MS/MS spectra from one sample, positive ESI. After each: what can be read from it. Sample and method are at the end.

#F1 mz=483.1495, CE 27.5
strong (>30%): 91.0548 [C7H7+]
medium (5-30%): 109.0288 [C6H5O2+] 127.0390 [C6H7O3+]
weak (<5%): 69.0343 81.0343 [C5H5O+] 85.0290 99.0446 105.0704 123.0443 167.0699
Result: Composition C22H27O12+; not identified further.
Possible structures for C22H26O12 [M+H]+ (probability): CC(=O)OC1C(COC(=O)CC(=O)O)OC(OCc2ccccc2)C(OC(C)=O)C1OC(C)=O (in silico): 11%; CC(=O)OCC1OC(OC(=O)OCc2ccccc2)C(OC(C)=O)C(OC(C)=O)C1OC(C)=O: 5%; not listed: 84%

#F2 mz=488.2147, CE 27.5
strong (>30%): 70.0660 [C4H8N+] 85.0402 [C3H5N2O+] 116.0710 [C5H10NO2+] 130.0653 [C9H8N+] 132.0809 [C9H10N+] 187.0867 [C11H11N2O+] 216.1133 [C12H14N3O+] 227.1025 [C10H15N2O4+] 244.1083 [C13H14N3O2+] 373.1503 [C18H21N4O5+]
Result: C23H30N5O7+; most likely C23H29N5O7 as [M+H]+. No structure assigned.
Possible structures for C23H29N5O7 [M+H]+ (probability): NCC(=O)NC(Cc1c[nH]c2ccccc12)C(=O)NC(CCC(=O)O)C(=O)N1CCCC1C(=O)O (in silico): 16%; not listed: 84%

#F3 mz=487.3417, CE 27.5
strong (>30%): 95.0861 [C7H11+] 107.0860 [C8H11+] 231.1380 [C15H19O2+] 451.3209 [C30H43O3+ (2 H2O lost)] 487.3422 [precursor]
medium (5-30%): 81.0707 [C6H9+] 83.0499 [C5H7O+] 93.0704 [C7H9+] 119.0858 [C9H11+] 145.1010 [C11H13+]
Result: Composition C30H47O5+; not identified further.

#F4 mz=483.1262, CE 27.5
strong (>30%): 193.0496 [C10H9O4+] 483.1261 [precursor]
medium (5-30%): 149.0235 [C8H5O3+] 237.0756 [C12H13O5+] 277.0685 [C12H14NaO6+]
weak (<5%): 138.0552 139.0581 168.0655 233.0427 252.7943
Result: C23H24NaO10+; most likely C23H24O10 as [M+Na]+. No structure assigned.

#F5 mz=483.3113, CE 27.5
strong (>30%): 95.0862 [C7H11+] 465.3001 [C30H41O4+ (H2O lost)] 483.3109 [precursor]
medium (5-30%): 107.0860 [C8H11+] 119.0857 [C9H11+] 121.1015 [C9H13+] 133.1014 [C10H13+] 147.1172 [C11H15+] 173.1321 [C13H17+] 447.2895 [C30H39O3+ (2 H2O lost)]
Result: Formula C30H42O5 ([M+H]+), rings plus double bonds: 10. No structure assigned.

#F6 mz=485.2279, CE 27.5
strong (>30%): 120.0810 [C8H10N+] 136.0758 [C8H10NO+]
medium (5-30%): 165.0544 [C9H9O3+] 258.1489 [C16H20NO2+] 274.1436 [C16H20NO3+] 276.1608 [C16H22NO3+] 292.1532 439.2222 [C25H31N2O5+ (CH2O2 lost)] 467.2184 [C26H31N2O6+ (H2O lost)] 485.2291 [precursor]
Result: Composition C26H33N2O7+; not identified further.

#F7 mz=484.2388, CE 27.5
strong (>30%): 81.0706 [C6H9+] 85.0291 [C4H5O2+] 109.0652 [C7H9O+] 155.1066 [C9H15O2+] 322.1075
medium (5-30%): 97.0290 [C5H5O2+] 109.0288 [C6H5O2+] 127.0391 [C6H7O3+] 145.0496 [C6H9O4+] 295.1021 [C11H19O9+]
Result: C20H38NO12+; most likely C20H34O12 as [M+NH4]+. No structure assigned.

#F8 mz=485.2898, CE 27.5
strong (>30%): 133.1013 [C10H13+]
medium (5-30%): 91.0548 [C7H7+] 105.0705 [C8H9+]
weak (<5%): 85.0654 111.0809 [C7H11O+] 147.0804 [C10H11O+] 149.0961 [C10H13O+] 171.1017 189.1123 485.2899 [precursor]
Result: [M+H]+ of C29H40O6; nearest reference CCCC1OC(c2ccc(CCC)cc2)OC2C(C(O)CO)OC(c3ccc(CCC)cc3)OC12, or a close isomer. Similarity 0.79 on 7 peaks.

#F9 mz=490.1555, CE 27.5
strong (>30%): 85.0291 [C4H5O2+] 127.0392 [C6H7O3+] 175.0391 [C10H7O3+] 207.0652 [C11H11O4+] 225.0757 [C11H13O5+]
medium (5-30%): 81.0343 [C5H5O+] 87.0082 [C3H3O3+] 97.0289 [C5H5O2+] 109.0288 [C6H5O2+] 159.0288 [C6H7O5+]
Result: Composition C20H28NO13+; not identified further.

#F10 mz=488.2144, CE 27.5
strong (>30%): 70.0660 [C4H8N+] 85.0403 [C3H5N2O+] 116.0709 [C5H10NO2+] 130.0653 [C9H8N+] 132.0809 [C9H10N+] 187.0867 [C11H11N2O+] 216.1132 [C12H14N3O+] 227.1028 [C10H15N2O4+] 244.1081 [C13H14N3O2+] 373.1505 [C18H21N4O5+]
Result: C23H30N5O7+; most likely C23H29N5O7 as [M+H]+. No structure assigned.
Possible structures for C23H29N5O7 [M+H]+ (probability): NCC(=O)NC(Cc1c[nH]c2ccccc12)C(=O)NC(CCC(=O)O)C(=O)N1CCCC1C(=O)O (in silico): 16%; not listed: 84%

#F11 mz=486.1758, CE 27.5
strong (>30%): 324.1229 [C19H18NO4+]
medium (5-30%): 308.0918 [C18H14NO4+] 486.1764 [precursor]
weak (<5%): 280.0963 309.0990
Result: Composition C25H28NO9+; not identified further.

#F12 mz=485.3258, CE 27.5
strong (>30%): 95.0862 [C7H11+] 107.0861 [C8H11+] 109.1017 [C8H13+] 121.1014 [C9H13+] 133.1013 [C10H13+] 149.1327 [C11H17+] 159.1170 [C12H15+] 173.1327 [C13H17+] 455.3155 [C29H43O4+ (CH2O lost)] 467.3156 [C30H43O4+ (H2O lost)]
Result: Composition C30H45O5+; not identified further.

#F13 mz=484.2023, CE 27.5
strong (>30%): 81.0706 [C6H9+] 85.0290 [C4H5O2+] 97.0289 [C5H5O2+] 109.0288 [C6H5O2+] 109.0652 [C7H9O+] 127.0392 [C6H7O3+] 155.1066 [C9H15O2+]
medium (5-30%): 99.0446 [C5H7O2+] 322.1075 393.1016
Result: C19H34NO13+; most likely C19H30O13 as [M+NH4]+. No structure assigned.

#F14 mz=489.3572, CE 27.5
strong (>30%): 119.0858 [C9H11+] 471.3472 [C30H47O4+ (H2O lost)]
medium (5-30%): 95.0860 [C7H11+] 107.0860 [C8H11+] 109.1016 [C8H13+] 127.1119 [C8H15O+] 145.1013 [C11H13+] 159.1172 [C12H15+] 171.1166 [C13H15+] 489.3576 [precursor]
Result: Composition C30H49O5+; not identified further.

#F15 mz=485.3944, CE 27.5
strong (>30%): 81.0706 [C6H9+] 95.0860 [C7H11+] 170.1175 [C9H16NO2+] 298.2740 [C18H36NO2+] 467.3853 [C27H51N2O4+ (H2O lost)]
medium (5-30%): 83.0862 [C6H11+] 97.1016 [C7H13+] 107.0859 [C8H11+] 125.0963 [C8H13O+] 280.2635 [C18H34NO+]
Result: Composition C27H53N2O5+; not identified further.

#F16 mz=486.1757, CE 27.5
strong (>30%): 324.1228 [C19H18NO4+]
medium (5-30%): 308.0914 [C18H14NO4+] 309.0991 486.1756 [precursor]
weak (<5%): 280.0960
Result: Composition C25H28NO9+; not identified further.

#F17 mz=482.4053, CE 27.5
strong (>30%): 89.0603 133.0861 283.1752 [C12H27O7+]
medium (5-30%): 177.1118 465.3797 [C25H53O7+ (NH3 lost)] 482.4012 [precursor]
weak (<5%): 57.0708 71.0863 81.0707 87.0448
Result: C25H56NO7+; most likely C25H52O7 as [M+NH4]+. No structure assigned.
Possible structures for C25H52O7 [M+NH4]+ (probability): CCCCCCCCCCCCCOCCOCCOCCOCCOCCOCCO: 28%; CCCCCCCCCCCC(C)OCCOCCOCCOCCOCCOCCO (in silico): 6%; not listed: 66%

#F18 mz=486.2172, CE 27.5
strong (>30%): 69.0343 [C4H5O+] 85.0291 [C4H5O2+] 87.0084 [C3H3O3+] 97.0289 [C5H5O2+] 105.0187 [C3H5O4+] 109.0288 [C6H5O2+] 115.0394 [C5H7O3+] 127.0391 [C6H7O3+] 231.0503 [C9H11O7+] 333.1510
Result: C19H36NO13+; most likely C19H32O13 as [M+NH4]+. No structure assigned.

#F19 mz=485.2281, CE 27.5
strong (>30%): 120.0810 [C8H10N+] 136.0758 [C8H10NO+]
medium (5-30%): 119.0493 [C8H7O+] 165.0542 [C9H9O3+] 258.1488 [C16H20NO2+] 274.1434 [C16H20NO3+] 292.1542 [C16H22NO4+] 439.2227 [C25H31N2O5+ (CH2O2 lost)] 467.2175 [C26H31N2O6+ (H2O lost)] 485.2305 [precursor]
Result: Composition C26H33N2O7+; not identified further.

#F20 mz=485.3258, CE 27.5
strong (>30%): 81.0706 [C6H9+] 95.0861 [C7H11+] 111.0808 [C7H11O+] 121.1013 [C9H13+] 149.1327 [C11H17+] 159.1170 [C12H15+] 173.1324 [C13H17+] 455.3160 [C29H43O4+ (CH2O lost)] 467.3155 [C30H43O4+ (H2O lost)] 485.3265 [precursor]
Result: Composition C30H45O5+; not identified further.

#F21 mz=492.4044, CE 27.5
strong (>30%): 81.0706 [C6H9+] 91.0547 [C7H7+] 93.0705 [C7H9+] 95.0860 [C7H11+] 105.0704 [C8H9+] 107.0859 [C8H11+] 109.1015 [C8H13+] 119.0857 [C9H11+] 121.1016 [C9H13+] 133.1012 [C10H13+]
Result: C30H54NO4+; most likely C30H50O4 as [M+NH4]+. No structure assigned.

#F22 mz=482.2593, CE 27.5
strong (>30%): 147.1169 [C11H15+] 165.1274 [C11H17O+] 267.1591 285.1697 [C15H25O5+]
medium (5-30%): 81.0706 [C6H9+] 105.0705 [C8H9+] 119.0857 [C9H11+] 121.1013 [C9H13+] 123.0446 [C7H7O2+] 123.1172 [C9H15+]
Result: C21H40NO11+; most likely C21H36O11 as [M+NH4]+. No structure assigned.

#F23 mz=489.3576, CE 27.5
strong (>30%): 81.0706 [C6H9+] 95.0860 [C7H11+] 109.1016 [C8H13+] 119.0859 [C9H11+] 471.3461 [C30H47O4+ (H2O lost)] 489.3578 [precursor]
medium (5-30%): 93.0703 [C7H9+] 107.0860 [C8H11+] 121.1014 [C9H13+] 149.1327 [C11H17+]
Result: Composition C30H49O5+; not identified further.

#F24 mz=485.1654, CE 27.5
strong (>30%): 131.0493 [C9H7O+] 163.0754 [C10H11O2+]
medium (5-30%): 69.0343 [C4H5O+] 81.0342 [C5H5O+] 85.0291 [C4H5O2+] 103.0547 [C8H7+] 109.0288 [C6H5O2+] 127.0392 [C6H7O3+] 148.0519 [C9H8O2+•] 237.1119 [C13H17O4+]
Result: Composition C22H29O12+; not identified further.

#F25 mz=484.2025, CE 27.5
strong (>30%): 81.0342 [C5H5O+] 85.0291 [C4H5O2+] 97.0290 [C5H5O2+] 109.0288 [C6H5O2+] 127.0392 [C6H7O3+] 393.1027
medium (5-30%): 99.0446 [C5H7O2+] 105.0189 [C3H5O4+] 231.0504 [C9H11O7+] 453.3420
Result: C19H34NO13+; most likely C19H30O13 as [M+NH4]+. No structure assigned.

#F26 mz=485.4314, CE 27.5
strong (>30%): 256.2634 [C16H34NO+] 485.4312 [precursor]
medium (5-30%): 70.0660 [C4H8N+] 88.0764 [C4H10NO+] 102.0919 [C5H12NO+] 149.1326 [C11H17+] 166.1594 [C11H20N+] 212.1643 [C12H22NO2+] 256.1909 [C14H26NO3+] 274.2740 [C16H36NO2+]
Result: Formula only (level 4): ion C28H57N2O4+; adduct uncertain.

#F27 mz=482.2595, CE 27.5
strong (>30%): 69.0343 [C4H5O+] 73.0292 [C3H5O2+] 85.0291 [C4H5O2+] 93.0705 [C7H9+] 97.0290 [C5H5O2+] 107.0861 [C8H11+] 115.0392 [C5H7O3+] 127.0392 [C6H7O3+] 135.1171 [C10H15+] 145.0497 [C6H9O4+]
Result: Composition C21H40NO11+; not identified further.

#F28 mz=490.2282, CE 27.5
strong (>30%): 107.0860 [C8H11+] 131.0856 [C10H11+] 189.1274 [C13H17O+]
medium (5-30%): 69.0344 [C4H5O+] 85.0291 [C4H5O2+] 93.0703 [C7H9+] 121.1015 [C9H13+] 147.1167 [C11H15+] 149.0961 [C10H13O+] 207.1382 [C13H19O2+]
Result: C22H36NO11+; most likely C22H32O11 as [M+NH4]+. No structure assigned.

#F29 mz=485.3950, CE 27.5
strong (>30%): 95.0861 [C7H11+] 170.1176 [C9H16NO2+] 467.3844 [C27H51N2O4+ (H2O lost)]
medium (5-30%): 69.0708 [C5H9+] 81.0706 [C6H9+] 83.0863 [C6H11+] 97.1017 [C7H13+] 107.0860 [C8H11+] 109.1018 [C8H13+] 125.0963 [C8H13O+]
Result: Composition C27H53N2O5+; not identified further.

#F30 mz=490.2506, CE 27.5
strong (>30%): 72.0816 [C4H10N+] 86.0971 [C5H12N+] 490.2511 [precursor]
medium (5-30%): 55.0551 [C4H7+] 129.1025 [C6H13N2O+] 157.0973 [C7H13N2O2+] 201.1235 [C9H17N2O3+] 272.1236 [C11H18N3O5+] 357.2123 [C15H33O9+] 385.2082 [C17H29N4O6+]
Result: C20H36N5O9+; most likely C20H35N5O9 as [M+H]+. No structure assigned.

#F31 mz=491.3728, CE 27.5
strong (>30%): 95.0861 [C7H11+] 107.0860 [C8H11+] 109.1016 [C8H13+] 119.0858 [C9H11+] 121.1014 [C9H13+] 133.1013 [C10H13+] 147.1169 [C11H15+] 159.1166 [C12H15+] 437.3425 [C30H45O2+ (3 H2O lost)] 491.3737 [precursor]
Result: Composition C30H51O5+; not identified further.

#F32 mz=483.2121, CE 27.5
strong (>30%): 120.0810 [C8H10N+] 136.0758 [C8H10NO+] 137.0598 [C8H9O2+]
medium (5-30%): 91.0548 [C7H7+] 109.0652 [C7H9O+] 290.1388 [C16H20NO4+] 318.1340 [C17H20NO5+] 437.2066 [C25H29N2O5+ (CH2O2 lost)] 465.2014 [C26H29N2O6+ (H2O lost)] 483.2146 [precursor]
Result: Formula C26H30N2O7 ([M+H]+), rings plus double bonds: 13. No structure assigned.

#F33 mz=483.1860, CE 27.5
strong (>30%): 123.0443 [C7H7O2+] 167.0703 [C9H11O3+] 321.1333 [C17H21O6+]
medium (5-30%): 85.0292 [C4H5O2+] 91.0548 [C7H7+] 133.0649 [C9H9O+] 149.0599 [C9H9O2+] 161.0598 [C10H9O2+] 193.0860 [C11H13O3+] 303.1223 [C17H19O5+]
Result: Level 4: C23H31O11+.

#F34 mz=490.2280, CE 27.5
strong (>30%): 120.0810 166.0863 [C9H12NO2+]
weak (<5%): 59.0500 85.0654 101.0601 127.0755 131.0493 145.0862 149.0599 163.0968
Result: Precursor ion composition C22H36NO11+; no structure assigned.

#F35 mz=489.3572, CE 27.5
strong (>30%): 119.0858 [C9H11+] 471.3470 [C30H47O4+ (H2O lost)] 489.3574 [precursor]
medium (5-30%): 95.0861 [C7H11+] 107.0860 [C8H11+] 109.1015 [C8H13+] 127.1119 145.1014 [C11H13+] 171.1168 [C13H15+] 435.3259 [C30H43O2+ (3 H2O lost)]
Result: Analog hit: 2alpha,3beta,12alpha,21,24(R),25-Hexahydroxylanost-8-ene | CC(C)(O)C(O)CCC(CO)C1CCC2(C)C3=C(CC(O)C12C)C1(C)CC(O)C(O)C(C)(C)C1CC3 | [M+H-H2O]+ | delta -2.0157 | -H2. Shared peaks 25, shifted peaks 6. That gives C30H49O5+. Treat the relationship as a lead only.

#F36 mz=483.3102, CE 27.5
strong (>30%): 483.3091 [precursor]
medium (5-30%): 95.0858 [C7H11+] 107.0858 [C8H11+] 119.0857 [C9H11+] 145.1008 [C11H13+] 147.1168 [C11H15+] 159.1168 [C12H15+] 173.1324 [C13H17+] 243.1375 [C16H19O2+] 465.2993 [C30H41O4+ (H2O lost)]
Result: The ion is best explained as C30H43O5+.

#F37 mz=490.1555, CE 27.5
strong (>30%): 175.0390 [C10H7O3+] 207.0653 [C11H11O4+] 225.0757 [C11H13O5+]
medium (5-30%): 69.0343 [C4H5O+] 85.0291 [C4H5O2+] 87.0084 [C3H3O3+] 97.0290 [C5H5O2+] 109.0290 [C6H5O2+] 127.0391 [C6H7O3+] 147.0440 [C9H7O2+]
Result: Composition C20H28NO13+; not identified further.

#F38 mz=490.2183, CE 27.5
strong (>30%): 84.0451 [C4H6NO+] 159.0917 [C10H11N2+] 188.0706 [C11H10NO2+] 297.1598 [C18H21N2O2+] 444.2133 [C23H30N3O6+ (CH2O2 lost)] 490.2193 [precursor]
medium (5-30%): 102.0555 [C4H8NO2+] 130.0502 [C5H8NO3+] 315.1704 [C18H23N2O3+] 472.2079 [C24H30N3O7+ (H2O lost)]
Result: C24H32N3O8+; most likely C24H31N3O8 as [M+H]+. No structure assigned.
Possible structures for C24H31N3O8 [M+H]+ (probability): O=C(O)CCC(NC(=O)CCCCCCC(=O)NC(Cc1c[nH]c2ccccc12)C(=O)O)C(=O)O (in silico): 24%; not listed: 76%

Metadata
Source given for the study: Astragalus membranaceus
Acquired on: Q Exactive
Title: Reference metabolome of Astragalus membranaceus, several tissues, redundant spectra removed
